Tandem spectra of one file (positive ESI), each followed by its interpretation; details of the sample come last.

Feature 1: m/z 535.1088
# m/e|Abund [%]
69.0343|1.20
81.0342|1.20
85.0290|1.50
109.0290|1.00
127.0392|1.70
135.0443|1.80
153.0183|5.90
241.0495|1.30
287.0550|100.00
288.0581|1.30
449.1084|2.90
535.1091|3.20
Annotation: Ion formula C24H23O14+; adduct and structure open. Energy setting: 27.5.
Peak assignments: 535.1091 C24H23O14+ precursor | 287.0550 C15H11O6+ | 153.0183 C7H5O4+

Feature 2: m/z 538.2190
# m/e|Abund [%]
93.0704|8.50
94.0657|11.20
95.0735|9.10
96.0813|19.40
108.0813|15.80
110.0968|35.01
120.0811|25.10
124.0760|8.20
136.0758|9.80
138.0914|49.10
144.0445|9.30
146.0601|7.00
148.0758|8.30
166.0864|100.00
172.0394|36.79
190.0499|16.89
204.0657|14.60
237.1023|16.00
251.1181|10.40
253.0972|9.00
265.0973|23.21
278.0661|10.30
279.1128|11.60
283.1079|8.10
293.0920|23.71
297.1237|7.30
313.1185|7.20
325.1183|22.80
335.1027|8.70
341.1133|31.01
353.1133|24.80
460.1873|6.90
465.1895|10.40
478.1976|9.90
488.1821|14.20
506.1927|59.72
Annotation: Likely formula C28H31N3O8 ([M+H]+, ion C28H32N3O8+). Energy setting: 27.5.
Peak assignments: 506.1927 C27H28N3O7+ | 488.1821 C27H26N3O6+ | 478.1976 C26H28N3O6+ | 465.1895 C25H27N3O6+• | 460.1873 C26H26N3O5+ | 353.1133 C19H17N2O5+ | 341.1133 C18H17N2O5+ | 335.1027 C19H15N2O4+ | 325.1183 C18H17N2O4+ | 313.1185 C17H17N2O4+ | 297.1237 C17H17N2O3+ | 293.0920 C17H13N2O3+ | 283.1079 C16H15N2O3+ | 279.1128 C17H15N2O2+ | 278.0661 C13H12NO6+ | 265.0973 C16H13N2O2+ | 253.0972 C15H13N2O2+ | 251.1181 C16H15N2O+ | 237.1023 C15H13N2O+ | 204.0657 C11H10NO3+ | 190.0499 C10H8NO3+ | 172.0394 C10H6NO2+ | 166.0864 C9H12NO2+ | 148.0758 C9H10NO+ | 146.0601 C9H8NO+ | 144.0445 C9H6NO+ | 138.0914 C8H12NO+ | 136.0758 C8H10NO+ | 124.0760 C7H10NO+ | 120.0811 C8H10N+ | 110.0968 C7H12N+ | 108.0813 C7H10N+ | 96.0813 C6H10N+ | 94.0657 C6H8N+ | 93.0704 C7H9+

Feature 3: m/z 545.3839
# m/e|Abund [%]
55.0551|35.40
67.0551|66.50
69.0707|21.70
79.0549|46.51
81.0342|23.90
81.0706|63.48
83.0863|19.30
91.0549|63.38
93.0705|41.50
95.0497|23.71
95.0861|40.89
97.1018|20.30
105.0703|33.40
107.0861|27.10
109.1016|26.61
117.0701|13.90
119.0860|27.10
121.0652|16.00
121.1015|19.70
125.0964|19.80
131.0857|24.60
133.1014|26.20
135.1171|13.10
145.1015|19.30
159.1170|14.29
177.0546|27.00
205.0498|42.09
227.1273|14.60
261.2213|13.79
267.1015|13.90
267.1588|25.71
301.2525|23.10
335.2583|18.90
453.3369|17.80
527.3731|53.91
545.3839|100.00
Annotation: Ion formula C33H53O6+; adduct and structure open. Energy setting: 27.5.
Peak assignments: 545.3839 C33H53O6+ precursor | 527.3731 C33H51O5+ | 453.3369 C30H45O3+ | 335.2583 C21H35O3+ | 301.2525 C21H33O+ | 267.1588 C15H23O4+ | 267.1015 C17H15O3+ | 261.2213 C18H29O+ | 227.1273 C12H19O4+ | 205.0498 C11H9O4+ | 177.0546 C10H9O3+ | 159.1170 C12H15+ | 145.1015 C11H13+ | 135.1171 C10H15+ | 133.1014 C10H13+ | 131.0857 C10H11+ | 125.0964 C8H13O+ | 121.1015 C9H13+ | 121.0652 C8H9O+ | 119.0860 C9H11+ | 117.0701 C9H9+ | 109.1016 C8H13+ | 107.0861 C8H11+ | 105.0703 C8H9+ | 97.1018 C7H13+ | 95.0861 C7H11+ | 95.0497 C6H7O+ | 93.0705 C7H9+ | 91.0549 C7H7+ | 83.0863 C6H11+ | 81.0706 C6H9+ | 81.0342 C5H5O+ | 79.0549 C6H7+ | 69.0707 C5H9+ | 67.0551 C5H7+ | 55.0551 C4H7+

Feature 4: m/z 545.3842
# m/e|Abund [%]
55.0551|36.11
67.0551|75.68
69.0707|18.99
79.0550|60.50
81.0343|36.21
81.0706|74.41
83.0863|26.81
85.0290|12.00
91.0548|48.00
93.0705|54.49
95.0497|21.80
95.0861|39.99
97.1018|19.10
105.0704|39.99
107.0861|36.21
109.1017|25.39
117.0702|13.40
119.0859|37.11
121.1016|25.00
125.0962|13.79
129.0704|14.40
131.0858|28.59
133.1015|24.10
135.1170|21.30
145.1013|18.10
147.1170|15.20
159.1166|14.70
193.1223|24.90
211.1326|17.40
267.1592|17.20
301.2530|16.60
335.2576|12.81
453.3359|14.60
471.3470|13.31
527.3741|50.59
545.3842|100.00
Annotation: Ion formula C33H53O6+; adduct and structure open. Energy setting: 27.5.
Peak assignments: 545.3842 C33H53O6+ precursor | 527.3741 C33H51O5+ | 471.3470 C30H47O4+ | 453.3359 C30H45O3+ | 335.2576 C21H35O3+ | 301.2530 C21H33O+ | 267.1592 C15H23O4+ | 211.1326 C12H19O3+ | 193.1223 C12H17O2+ | 159.1166 C12H15+ | 147.1170 C11H15+ | 145.1013 C11H13+ | 135.1170 C10H15+ | 133.1015 C10H13+ | 131.0858 C10H11+ | 129.0704 C10H9+ | 125.0962 C8H13O+ | 121.1016 C9H13+ | 119.0859 C9H11+ | 117.0702 C9H9+ | 109.1017 C8H13+ | 107.0861 C8H11+ | 105.0704 C8H9+ | 97.1018 C7H13+ | 95.0861 C7H11+ | 95.0497 C6H7O+ | 93.0705 C7H9+ | 91.0548 C7H7+ | 85.0290 C4H5O2+ | 83.0863 C6H11+ | 81.0706 C6H9+ | 81.0343 C5H5O+ | 79.0550 C6H7+ | 69.0707 C5H9+ | 67.0551 C5H7+ | 55.0551 C4H7+

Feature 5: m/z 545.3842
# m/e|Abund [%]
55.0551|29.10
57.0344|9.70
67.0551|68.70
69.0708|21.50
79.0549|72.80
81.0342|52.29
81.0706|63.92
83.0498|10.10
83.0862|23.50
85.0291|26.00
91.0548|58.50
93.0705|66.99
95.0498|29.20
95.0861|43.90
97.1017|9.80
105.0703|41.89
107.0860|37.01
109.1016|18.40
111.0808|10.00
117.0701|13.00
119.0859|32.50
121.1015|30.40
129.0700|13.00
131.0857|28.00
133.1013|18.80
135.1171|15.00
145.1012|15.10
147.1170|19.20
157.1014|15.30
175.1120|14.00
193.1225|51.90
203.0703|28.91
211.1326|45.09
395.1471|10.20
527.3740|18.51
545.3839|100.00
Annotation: Ion formula C33H53O6+; adduct and structure open. Energy setting: 27.5.
Peak assignments: 545.3839 C33H53O6+ precursor | 527.3740 C33H51O5+ | 211.1326 C12H19O3+ | 203.0703 C12H11O3+ | 193.1225 C12H17O2+ | 175.1120 C12H15O+ | 157.1014 C12H13+ | 147.1170 C11H15+ | 145.1012 C11H13+ | 135.1171 C10H15+ | 133.1013 C10H13+ | 131.0857 C10H11+ | 129.0700 C10H9+ | 121.1015 C9H13+ | 119.0859 C9H11+ | 117.0701 C9H9+ | 111.0808 C7H11O+ | 109.1016 C8H13+ | 107.0860 C8H11+ | 105.0703 C8H9+ | 97.1017 C7H13+ | 95.0861 C7H11+ | 95.0498 C6H7O+ | 93.0705 C7H9+ | 91.0548 C7H7+ | 85.0291 C4H5O2+ | 83.0862 C6H11+ | 83.0498 C5H7O+ | 81.0706 C6H9+ | 81.0342 C5H5O+ | 79.0549 C6H7+ | 69.0708 C5H9+ | 67.0551 C5H7+ | 57.0344 C3H5O+ | 55.0551 C4H7+

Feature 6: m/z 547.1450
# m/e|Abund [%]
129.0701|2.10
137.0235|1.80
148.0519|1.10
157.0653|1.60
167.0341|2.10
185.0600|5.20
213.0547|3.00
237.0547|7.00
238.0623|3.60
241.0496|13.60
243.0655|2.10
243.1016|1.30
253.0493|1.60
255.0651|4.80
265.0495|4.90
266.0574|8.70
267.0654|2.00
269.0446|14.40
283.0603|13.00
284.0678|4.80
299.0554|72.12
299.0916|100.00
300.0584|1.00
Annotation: Likely formula C26H26O13 ([M+H]+, ion C26H27O13+). Energy setting: 27.5.
Structure candidates for C26H26O13 [M+H]+, most likely first: COc1ccc(-c2coc3cc(OC4OC(COC(=O)CC(=O)O)C(O)C(O)C4O)ccc3c2=O)cc1OC (in silico): 0.20 | 6''-O-Malonylwistin, COc1ccc(-c2coc3cc(OC4OC(COC(=O)CC(=O)O)C(O)C(O)C4O)c(OC)cc3c2=O)cc1: 0.08 | none of these: 0.72
Peak assignments: 299.0916 C17H15O5+ | 299.0554 C16H11O6+ | 283.0603 C16H11O5+ | 269.0446 C15H9O5+ | 265.0495 C16H9O4+ | 255.0651 C15H11O4+ | 241.0496 C14H9O4+ | 237.0547 C15H9O3+ | 185.0600 C12H9O2+

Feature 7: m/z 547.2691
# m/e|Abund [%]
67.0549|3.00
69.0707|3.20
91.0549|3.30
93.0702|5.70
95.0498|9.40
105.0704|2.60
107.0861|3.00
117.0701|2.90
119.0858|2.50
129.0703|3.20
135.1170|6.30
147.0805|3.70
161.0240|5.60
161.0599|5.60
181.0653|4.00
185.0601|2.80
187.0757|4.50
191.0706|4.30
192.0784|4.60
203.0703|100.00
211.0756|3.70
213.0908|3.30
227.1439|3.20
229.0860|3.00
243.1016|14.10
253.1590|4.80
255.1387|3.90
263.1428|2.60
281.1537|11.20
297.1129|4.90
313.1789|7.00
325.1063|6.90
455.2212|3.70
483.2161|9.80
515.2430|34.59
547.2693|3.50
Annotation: Ion formula C33H39O7+; adduct and structure open. Energy setting: 27.5.
Peak assignments: 547.2693 C33H39O7+ precursor | 515.2430 C32H35O6+ | 483.2161 C31H31O5+ | 297.1129 C18H17O4+ | 281.1537 C19H21O2+ | 253.1590 C18H21O+ | 243.1016 C15H15O3+ | 203.0703 C12H11O3+ | 191.0706 C11H11O3+ | 187.0757 C12H11O2+ | 181.0653 C13H9O+ | 161.0599 C10H9O2+ | 161.0240 C9H5O3+ | 135.1170 C10H15+ | 95.0498 C6H7O+ | 93.0702 C7H9+

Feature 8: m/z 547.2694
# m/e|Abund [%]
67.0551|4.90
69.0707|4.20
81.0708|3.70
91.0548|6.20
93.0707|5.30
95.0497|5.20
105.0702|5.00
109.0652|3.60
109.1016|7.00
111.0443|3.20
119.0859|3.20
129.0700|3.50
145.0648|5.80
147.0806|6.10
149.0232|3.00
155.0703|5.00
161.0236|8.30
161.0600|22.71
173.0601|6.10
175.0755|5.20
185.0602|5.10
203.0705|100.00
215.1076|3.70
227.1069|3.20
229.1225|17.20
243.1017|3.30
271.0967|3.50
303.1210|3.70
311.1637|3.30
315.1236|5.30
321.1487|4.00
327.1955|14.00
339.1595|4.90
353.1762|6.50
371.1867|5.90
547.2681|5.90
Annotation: Ion formula C33H39O7+; adduct and structure open. Energy setting: 27.5.
Peak assignments: 547.2681 C33H39O7+ precursor | 371.1867 C22H27O5+ | 353.1762 C22H25O4+ | 339.1595 C21H23O4+ | 327.1955 C21H27O3+ | 321.1487 C21H21O3+ | 315.1236 C18H19O5+ | 229.1225 C15H17O2+ | 203.0705 C12H11O3+ | 185.0602 C12H9O2+ | 175.0755 C11H11O2+ | 173.0601 C11H9O2+ | 161.0600 C10H9O2+ | 161.0236 C9H5O3+ | 155.0703 C8H11O3+ | 147.0806 C10H11O+ | 145.0648 C10H9O+ | 109.1016 C8H13+ | 105.0702 C8H9+ | 95.0497 C6H7O+ | 93.0707 C7H9+ | 91.0548 C7H7+ | 69.0707 C5H9+ | 67.0551 C5H7+

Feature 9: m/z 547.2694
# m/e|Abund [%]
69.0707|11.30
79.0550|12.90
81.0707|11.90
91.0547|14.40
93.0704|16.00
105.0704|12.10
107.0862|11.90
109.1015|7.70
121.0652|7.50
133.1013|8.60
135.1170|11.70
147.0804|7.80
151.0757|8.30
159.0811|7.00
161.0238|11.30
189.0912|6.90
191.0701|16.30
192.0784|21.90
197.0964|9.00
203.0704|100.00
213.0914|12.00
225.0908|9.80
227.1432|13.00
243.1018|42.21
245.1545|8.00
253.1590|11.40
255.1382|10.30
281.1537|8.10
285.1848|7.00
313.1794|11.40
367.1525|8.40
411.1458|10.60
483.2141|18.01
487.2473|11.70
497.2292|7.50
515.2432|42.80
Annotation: Ion formula C33H39O7+; adduct and structure open. Energy setting: 27.5.
Peak assignments: 515.2432 C32H35O6+ | 487.2473 C31H35O5+ | 313.1794 C20H25O3+ | 285.1848 C19H25O2+ | 281.1537 C19H21O2+ | 255.1382 C17H19O2+ | 253.1590 C18H21O+ | 245.1545 C16H21O2+ | 243.1018 C15H15O3+ | 227.1432 C16H19O+ | 225.0908 C15H13O2+ | 213.0914 C14H13O2+ | 203.0704 C12H11O3+ | 197.0964 C14H13O+ | 192.0784 C11H12O3+• | 191.0701 C11H11O3+ | 189.0912 C12H13O2+ | 161.0238 C9H5O3+ | 159.0811 C11H11O+ | 151.0757 C9H11O2+ | 147.0804 C10H11O+ | 135.1170 C10H15+ | 133.1013 C10H13+ | 121.0652 C8H9O+ | 109.1015 C8H13+ | 107.0862 C8H11+ | 105.0704 C8H9+ | 93.0704 C7H9+ | 91.0547 C7H7+ | 81.0707 C6H9+ | 79.0550 C6H7+ | 69.0707 C5H9+

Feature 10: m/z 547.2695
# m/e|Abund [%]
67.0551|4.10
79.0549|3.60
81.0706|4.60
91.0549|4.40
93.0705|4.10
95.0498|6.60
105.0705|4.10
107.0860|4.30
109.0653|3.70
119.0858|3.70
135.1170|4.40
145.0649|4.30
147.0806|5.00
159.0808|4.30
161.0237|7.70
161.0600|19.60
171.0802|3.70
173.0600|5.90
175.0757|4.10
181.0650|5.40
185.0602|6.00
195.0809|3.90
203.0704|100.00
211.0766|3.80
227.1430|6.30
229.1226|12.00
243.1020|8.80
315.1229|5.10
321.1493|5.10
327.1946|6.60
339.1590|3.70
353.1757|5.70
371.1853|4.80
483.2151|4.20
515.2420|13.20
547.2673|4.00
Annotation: Ion formula C33H39O7+; adduct and structure open. Energy setting: 27.5.
Peak assignments: 547.2673 C33H39O7+ precursor | 515.2420 C32H35O6+ | 371.1853 C22H27O5+ | 353.1757 C22H25O4+ | 321.1493 C21H21O3+ | 315.1229 C18H19O5+ | 243.1020 C15H15O3+ | 229.1226 C15H17O2+ | 227.1430 C16H19O+ | 203.0704 C12H11O3+ | 185.0602 C12H9O2+ | 181.0650 C13H9O+ | 175.0757 C11H11O2+ | 173.0600 C11H9O2+ | 161.0600 C10H9O2+ | 161.0237 C9H5O3+ | 159.0808 C11H11O+ | 147.0806 C10H11O+ | 145.0649 C10H9O+ | 135.1170 C10H15+ | 107.0860 C8H11+ | 105.0705 C8H9+ | 95.0498 C6H7O+ | 93.0705 C7H9+ | 91.0549 C7H7+ | 81.0706 C6H9+ | 67.0551 C5H7+

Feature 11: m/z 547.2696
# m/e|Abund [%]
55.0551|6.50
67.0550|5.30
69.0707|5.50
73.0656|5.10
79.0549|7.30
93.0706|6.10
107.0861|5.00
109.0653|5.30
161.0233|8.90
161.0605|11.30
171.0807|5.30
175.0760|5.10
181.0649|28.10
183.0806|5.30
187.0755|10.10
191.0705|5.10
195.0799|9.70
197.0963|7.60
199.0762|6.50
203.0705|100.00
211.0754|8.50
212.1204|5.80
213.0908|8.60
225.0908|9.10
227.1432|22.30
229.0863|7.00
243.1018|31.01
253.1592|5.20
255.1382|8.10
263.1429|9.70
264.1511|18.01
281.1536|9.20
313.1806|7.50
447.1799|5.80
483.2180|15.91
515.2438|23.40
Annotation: Ion formula C33H39O7+; adduct and structure open. Energy setting: 27.5.
Peak assignments: 515.2438 C32H35O6+ | 483.2180 C31H31O5+ | 447.1799 C27H27O6+ | 313.1806 C20H25O3+ | 281.1536 C19H21O2+ | 264.1511 C19H20O+• | 263.1429 C19H19O+ | 255.1382 C17H19O2+ | 253.1592 C18H21O+ | 243.1018 C15H15O3+ | 229.0863 C14H13O3+ | 227.1432 C16H19O+ | 225.0908 C15H13O2+ | 213.0908 C14H13O2+ | 211.0754 C14H11O2+ | 203.0705 C12H11O3+ | 199.0762 C13H11O2+ | 197.0963 C14H13O+ | 195.0799 C14H11O+ | 191.0705 C11H11O3+ | 187.0755 C12H11O2+ | 183.0806 C13H11O+ | 181.0649 C13H9O+ | 175.0760 C11H11O2+ | 171.0807 C12H11O+ | 161.0605 C10H9O2+ | 161.0233 C9H5O3+ | 109.0653 C7H9O+ | 107.0861 C8H11+ | 93.0706 C7H9+ | 79.0549 C6H7+ | 73.0656 C4H9O+ | 69.0707 C5H9+ | 67.0550 C5H7+ | 55.0551 C4H7+

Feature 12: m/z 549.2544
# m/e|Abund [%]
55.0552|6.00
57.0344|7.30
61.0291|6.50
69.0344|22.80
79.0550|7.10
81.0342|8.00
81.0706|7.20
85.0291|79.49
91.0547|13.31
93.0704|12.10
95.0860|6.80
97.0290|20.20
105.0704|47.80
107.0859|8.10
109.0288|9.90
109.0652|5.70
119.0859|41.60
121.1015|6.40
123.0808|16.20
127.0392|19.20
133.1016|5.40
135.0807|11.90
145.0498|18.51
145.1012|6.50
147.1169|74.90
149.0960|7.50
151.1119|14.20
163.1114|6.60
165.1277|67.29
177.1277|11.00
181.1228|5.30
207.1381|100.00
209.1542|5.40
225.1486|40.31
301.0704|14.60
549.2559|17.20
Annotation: Ion formula C25H41O13+; adduct and structure open. Energy setting: 27.5.
Peak assignments: 549.2559 C25H41O13+ precursor | 301.0704 C16H13O6+ | 225.1486 C13H21O3+ | 209.1542 C13H21O2+ | 207.1381 C13H19O2+ | 181.1228 C11H17O2+ | 177.1277 C12H17O+ | 165.1277 C11H17O+ | 163.1114 C11H15O+ | 151.1119 C10H15O+ | 149.0960 C10H13O+ | 147.1169 C11H15+ | 145.1012 C11H13+ | 145.0498 C6H9O4+ | 135.0807 C9H11O+ | 133.1016 C10H13+ | 127.0392 C6H7O3+ | 123.0808 C8H11O+ | 121.1015 C9H13+ | 119.0859 C9H11+ | 109.0652 C7H9O+ | 109.0288 C6H5O2+ | 107.0859 C8H11+ | 105.0704 C8H9+ | 97.0290 C5H5O2+ | 95.0860 C7H11+ | 93.0704 C7H9+ | 91.0547 C7H7+ | 85.0291 C4H5O2+ | 81.0706 C6H9+ | 81.0342 C5H5O+ | 79.0550 C6H7+ | 69.0344 C4H5O+ | 61.0291 C2H5O2+ | 57.0344 C3H5O+ | 55.0552 C4H7+

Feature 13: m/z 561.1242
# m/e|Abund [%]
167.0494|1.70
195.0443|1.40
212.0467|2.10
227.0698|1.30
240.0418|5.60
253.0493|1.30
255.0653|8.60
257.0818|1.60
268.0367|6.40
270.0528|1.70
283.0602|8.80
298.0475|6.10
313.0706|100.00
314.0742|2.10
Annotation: Likely formula C26H24O14 ([M+H]+, ion C26H25O14+). Class: Isoflavonoids. Energy setting: 27.5.
Structure candidates for C26H24O14 [M+H]+, most likely first: COc1cc2c(=O)c(-c3ccc4c(c3)OCO4)coc2cc1OC1OC(COC(=O)CC(=O)O)C(O)C(O)C1O (in silico): 0.17 | none of these: 0.83
Peak assignments: 313.0706 C17H13O6+ | 283.0602 C16H11O5+ | 255.0653 C15H11O4+

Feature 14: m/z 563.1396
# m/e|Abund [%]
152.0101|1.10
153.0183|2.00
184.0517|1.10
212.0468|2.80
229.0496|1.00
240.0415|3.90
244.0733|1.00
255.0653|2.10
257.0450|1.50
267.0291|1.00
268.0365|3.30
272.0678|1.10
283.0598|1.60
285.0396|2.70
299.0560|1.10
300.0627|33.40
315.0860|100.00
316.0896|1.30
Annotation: Likely formula C26H26O14 ([M+H]+, ion C26H27O14+). Energy setting: 27.5.
Peak assignments: 315.0860 C17H15O6+ | 300.0627 C16H12O6+•

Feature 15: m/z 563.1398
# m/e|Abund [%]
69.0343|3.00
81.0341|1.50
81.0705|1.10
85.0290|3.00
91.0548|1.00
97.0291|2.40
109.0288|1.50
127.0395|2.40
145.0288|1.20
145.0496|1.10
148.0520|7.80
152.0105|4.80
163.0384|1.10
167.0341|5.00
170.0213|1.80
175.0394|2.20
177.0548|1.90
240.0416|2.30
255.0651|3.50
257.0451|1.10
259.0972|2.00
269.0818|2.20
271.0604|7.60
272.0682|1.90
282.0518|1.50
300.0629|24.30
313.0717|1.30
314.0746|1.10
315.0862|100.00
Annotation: Likely formula C26H26O14 ([M+H]+, ion C26H27O14+). Energy setting: 27.5.
Peak assignments: 315.0862 C17H15O6+ | 300.0629 C16H12O6+• | 271.0604 C15H11O5+ | 167.0341 C8H7O4+

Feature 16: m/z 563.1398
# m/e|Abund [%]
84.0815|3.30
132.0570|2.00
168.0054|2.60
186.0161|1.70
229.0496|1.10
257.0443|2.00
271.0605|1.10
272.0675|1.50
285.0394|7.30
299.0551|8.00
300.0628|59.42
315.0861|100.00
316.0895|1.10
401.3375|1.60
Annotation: Likely formula C26H26O14 ([M+H]+, ion C26H27O14+). Energy setting: 27.5.
Peak assignments: 315.0861 C17H15O6+ | 300.0628 C16H12O6+• | 299.0551 C16H11O6+ | 285.0394 C15H9O6+

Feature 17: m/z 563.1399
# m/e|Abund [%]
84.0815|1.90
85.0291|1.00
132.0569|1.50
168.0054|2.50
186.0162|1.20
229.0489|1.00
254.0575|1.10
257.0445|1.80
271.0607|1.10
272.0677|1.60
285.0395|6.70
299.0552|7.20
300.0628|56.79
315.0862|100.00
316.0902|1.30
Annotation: Likely formula C26H26O14 ([M+H]+, ion C26H27O14+). Energy setting: 27.5.
Peak assignments: 315.0862 C17H15O6+ | 300.0628 C16H12O6+• | 299.0552 C16H11O6+ | 285.0395 C15H9O6+

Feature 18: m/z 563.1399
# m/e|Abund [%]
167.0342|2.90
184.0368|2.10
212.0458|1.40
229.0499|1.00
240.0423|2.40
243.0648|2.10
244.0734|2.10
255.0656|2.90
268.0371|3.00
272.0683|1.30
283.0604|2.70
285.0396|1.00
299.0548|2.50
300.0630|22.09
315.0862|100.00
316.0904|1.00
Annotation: Likely formula C26H26O14 ([M+H]+, ion C26H27O14+). Energy setting: 27.5.
Peak assignments: 315.0862 C17H15O6+ | 300.0630 C16H12O6+•

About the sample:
Organism listed for the study: Amorpha fruticosa
Acquired on: Q Exactive
Dataset: Reference metabolome of Amorpha fruticosa, several tissues, redundant spectra removed
